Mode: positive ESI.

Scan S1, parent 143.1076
- 143.107 / 100 <C8H15O2+ precursor>
- 125.097 / 52 <C8H13O+ (H2O lost)>
- 97.103 / 30 <C7H13+ (CH2O2 lost)>
- 107.087 / 18 <C8H11+ (2 H2O lost)>
- 126.116 / 9
- 91.055 / 7 <C7H7+ (CH8O2 lost)>
- 114.014 / 7
- 126.102 / 7
- 103.079 / 6
- 85.067 / 6 <C5H9O+ (C3H6O lost)>
- 125.054 / 5
- 125.987 / 5
- 108.951 / 4
- 107.111 / 3
Assignment: C8H15O2+; most likely C8H14O2 as [M+H]+. No structure assigned. tR 81 s.
Structure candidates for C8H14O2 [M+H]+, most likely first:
- CCCC1CCCC(=O)O1, p=0.24
- gamma-Octanolactone, CCCCC1CCC(=O)O1, p=0.12
- none of these, p=0.64

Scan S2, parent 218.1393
- 183.103 / 100 <C10H15O3+ (H2O + NH3 lost)>
- 201.112 / 54 <C10H17O4+ (NH3 lost)>
- 184.109 / 18
- 218.140 / 16 <C10H20NO4+ precursor>
- 165.093 / 13 <C10H13O2+ (2 H2O + NH3 lost)>
- 123.081 / 10 <C8H11O+ (C2H9NO3 lost)>
- 144.083 / 10
- 99.044 / 10 <C5H7O2+>
- 181.126 / 9
- 167.106 / 8
- 155.116 / 8
- 125.096 / 7 <C8H13O+ (C2H7NO3 lost)>
- 181.018 / 7
- 183.149 / 7
- 199.086 / 7
- 202.116 / 7
- 177.138 / 6
- 123.060 / 6
Assignment: C10H20NO4+; most likely C10H16O4 as [M+NH4]+. No structure assigned. tR 117 s.
Structure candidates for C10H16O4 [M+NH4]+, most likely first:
- 6,9-dioxo-decanoic acid, CC(=O)CCC(=O)CCCCC(=O)O, p=0.31
- 2-[1-(carboxymethyl)cyclohexyl]acetic acid, O=C(O)CC1(CC(=O)O)CCCCC1, p=0.05
- none of these, p=0.64

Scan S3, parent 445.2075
- 265.144 / 100 <C15H21O4+>
- 247.133 / 18 <C15H19O3+>
- 266.147 / 14
- 229.122 / 5 <C15H17O2+>
- 193.086 / 5 <C11H13O3+>
- 187.111 / 5 <C13H15O+>
- 267.147 / 4
- 189.090 / 4
- 217.124 / 4 <C14H17O2+>
- 283.159 / 3
- 248.137 / 3
- 155.111 / 2
- 175.075 / 2
- 173.096 / 2
- 201.128 / 2
- 157.098 / 2
- 196.087 / 2
- 172.087 / 2
Assignment: C21H32O10, [M+H]+: CC(C=CC1(O)C2(C)COC1(C)CC(OC1OC(CO)C(O)C(O)C1O)C2)=CC(=O)O or an isomer (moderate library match). tR 153 s.

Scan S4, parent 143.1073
- 125.096 / 100 <C8H13O+ (H2O lost)>
- 97.102 / 90 <C7H13+ (CH2O2 lost)>
- 143.107 / 80 <C8H15O2+ precursor>
- 126.100 / 44
- 83.087 / 35 <C6H11+ (C2H4O2 lost)>
- 137.098 / 21
- 98.104 / 17
- 101.099 / 17
- 107.086 / 17 <C8H11+ (2 H2O lost)>
- 83.100 / 14
- 81.069 / 14 <C6H9+ (C2H6O2 lost)>
- 120.028 / 12
- 140.987 / 6
Assignment: C8H15O2+; most likely C8H14O2 as [M+H]+. No structure assigned. tR 163 s.
Structure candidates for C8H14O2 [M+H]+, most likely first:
- CCCC1CCCC(=O)O1, p=0.20
- gamma-Octanolactone, CCCCC1CCC(=O)O1, p=0.12
- none of these, p=0.68

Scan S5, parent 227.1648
- 209.155 / 100 <C13H21O2+ (H2O lost)>
- 109.102 / 99 <C8H13+>
- 227.166 / 96 <C13H23O3+ precursor>
- 127.113 / 53 <C8H15O+>
- 123.081 / 39 <C8H11O+>
- 191.146 / 35
- 167.146 / 28
- 149.135 / 27
- 85.065 / 26 <C5H9O+>
- 107.086 / 26 <C8H11+>
- 153.092 / 24 <C9H13O2+ (C4H10O lost)>
- 181.118 / 22
- 210.161 / 21
- 173.132 / 20 <C13H17+ (3 H2O lost)>
- 127.082 / 18
- 145.036 / 17
- 137.052 / 16
- 151.113 / 16 <C10H15O+ (C3H8O2 lost)>
Assignment: The ion is C13H23O3+. tR 177 s.

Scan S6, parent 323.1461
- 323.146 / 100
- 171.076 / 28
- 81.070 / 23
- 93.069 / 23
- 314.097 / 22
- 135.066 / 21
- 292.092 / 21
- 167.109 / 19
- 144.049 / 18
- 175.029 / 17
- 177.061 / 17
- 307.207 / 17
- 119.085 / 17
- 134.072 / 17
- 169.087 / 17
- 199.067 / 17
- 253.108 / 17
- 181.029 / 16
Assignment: No confident match or formula. tR 209 s.

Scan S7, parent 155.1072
- 155.107 / 100 <C9H15O2+ precursor>
- 95.086 / 34 <C7H11+ (C2H4O2 lost)>
- 137.097 / 21 <C9H13O+ (H2O lost)>
- 109.102 / 18 <C8H13+ (CH2O2 lost)>
- 119.086 / 15 <C9H11+ (2 H2O lost)>
- 113.059 / 9 <C6H9O2+ (C3H6 lost)>
- 127.111 / 6 <C8H15O+ (CO lost)>
- 85.027 / 6 <C4H5O2+ (C5H10 lost)>
- 111.083 / 5
- 109.064 / 4 <C7H9O+ (C2H6O lost)>
- 120.088 / 4
- 99.043 / 4 <C5H7O2+ (C4H8 lost)>
- 93.071 / 4 <C7H9+ (C2H6O2 lost)>
- 95.050 / 4 <C6H7O+ (C3H8O lost)>
- 91.059 / 4
- 97.066 / 3 <C6H9O+ (C3H6O lost)>
- 92.053 / 3
- 97.104 / 3
Assignment: The ion is C9H15O2+. tR 213 s.

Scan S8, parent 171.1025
- 171.102 / 100 <C9H15O3+ precursor>
- 99.046 / 19 <C5H7O2+ (C4H8O lost)>
- 111.045 / 18 <C6H7O2+ (C3H8O lost)>
- 107.086 / 17 <C8H11+ (CH2O2 + H2O lost)>
- 125.098 / 14 <C8H13O+ (CH2O2 lost)>
- 101.024 / 14 <C4H5O3+ (C5H10 lost)>
- 153.094 / 7
- 119.033 / 6
- 135.081 / 5 <C9H11O+ (2 H2O lost)>
- 81.073 / 5
- 91.055 / 5 <C7H7+ (C2H8O3 lost)>
- 102.028 / 5
- 115.035 / 5
- 129.057 / 4 <C6H9O3+ (C3H6 lost)>
- 109.102 / 4 <C8H13+ (CH2O3 lost)>
- 93.071 / 4 <C7H9+ (C2H6O3 lost)>
- 111.094 / 3
- 85.065 / 3 <C5H9O+ (C4H6O2 lost)>
Assignment: C9H15O3+; most likely C9H14O3 as [M+H]+. No structure assigned. tR 243 s.

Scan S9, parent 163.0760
- 163.077 / 100 <C10H11O2+ precursor>
- 105.033 / 86 <C7H5O+ (C3H6O lost)>
- 106.040 / 14
- 91.055 / 12 <C7H7+ (C3H4O2 lost)>
- 107.032 / 9
- 145.086 / 9
- 132.048 / 8
Assignment: The ion is C10H11O2+. May be an in-source fragment. tR 246 s.

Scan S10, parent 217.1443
- 217.144 / 100 <C11H21O4+ precursor>
- 125.096 / 16 <C8H13O+ (C3H8O3 lost)>
- 153.092 / 8 <C9H13O2+ (C2H8O2 lost)>
- 97.102 / 7 <C7H13+>
- 107.085 / 7 <C8H11+>
- 171.139 / 7 <C10H19O2+ (CH2O2 lost)>
- 199.133 / 6 <C11H19O3+ (H2O lost)>
- 189.114 / 6 <C9H17O4+ (C2H4 lost)>
- 135.082 / 5 <C9H11O+ (C2H10O3 lost)>
- 171.104 / 3 <C9H15O3+ (C2H6O lost)>
- 93.071 / 2 <C7H9+>
- 173.121 / 2
- 200.134 / 2
- 136.085 / 2
- 172.103 / 1
- 177.093 / 1
- 129.125 / 1
- 173.153 / 1 <C10H21O2+ (CO2 lost)>
Assignment: C11H21O4+; most likely C11H20O4 as [M+H]+. No structure assigned. tR 258 s.
Structure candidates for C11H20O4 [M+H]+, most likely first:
- azelaic acid monoethyl ester, CCOC(=O)CCCCCCCC(=O)O, p=0.35
- none of these, p=0.65

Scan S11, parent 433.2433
- 245.139 / 100 <C12H21O5+>
- 227.129 / 59 <C12H19O4+>
- 415.233 / 49 <C21H35O8+ (H2O lost)>
- 189.112 / 26 <C9H17O4+>
- 397.220 / 25 <C21H33O7+ (2 H2O lost)>
- 246.142 / 20
- 416.234 / 18
- 125.098 / 18 <C8H13O+>
- 228.130 / 14
- 171.103 / 13 <C9H15O3+>
- 247.145 / 7
- 97.101 / 6 <C7H13+>
- 398.226 / 6
- 263.144 / 5
- 143.106 / 5 <C8H15O2+>
- 217.143 / 5 <C11H21O4+>
- 304.157 / 4
- 221.109 / 4
Assignment: Best ion formula, uncertain: C21H37O9+. tR 258 s.

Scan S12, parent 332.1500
- 149.060 / 100 <C9H9O2+ (piece *CCOC(=O)c1ccccc1)>
- 150.063 / 12
- 105.034 / 9 <C7H5O+ benzoyl>
- 315.125 / 2
Assignment: [M+NH4]+ of C18H18O5: Diethylene glycol dibenzoate, O=C(OCCOCCOC(=O)c1ccccc1)c1ccccc1. tR 326 s.
Structure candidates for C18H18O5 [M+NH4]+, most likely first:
- Diethylene glycol dibenzoate, O=C(OCCOCCOC(=O)c1ccccc1)c1ccccc1, p=0.97
- none of these, p=0.03

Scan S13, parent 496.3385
- 496.339 / 100 <C24H51NO7P+ precursor>
- 184.074 / 99
- 104.108 / 23 <C5H14NO+>
- 313.274 / 12 <C19H37O3+>
- 314.275 / 11
- 137.098 / 8
- 207.112 / 7
- 170.127 / 7
- 171.115 / 7 <C13H15+>
- 494.327 / 7
- 86.100 / 6
- 161.096 / 6 <C11H13O+>
- 211.118 / 6
- 239.140 / 6 <C10H24O4P+>
- 258.108 / 6 <C8H21NO6P+>
- 451.176 / 6
- 105.111 / 6
- 184.041 / 6
Assignment: Fragments are those of a lysophosphatidylcholine. Mass fits LPC 16:0, C24H50NO7P, as [M+H]+. Branching and the place of the chain on the backbone are not determined. tR 354 s.

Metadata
Instrument: maXis
Method: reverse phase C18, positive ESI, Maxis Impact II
Run type: blank
Title: Lululemon clothes study
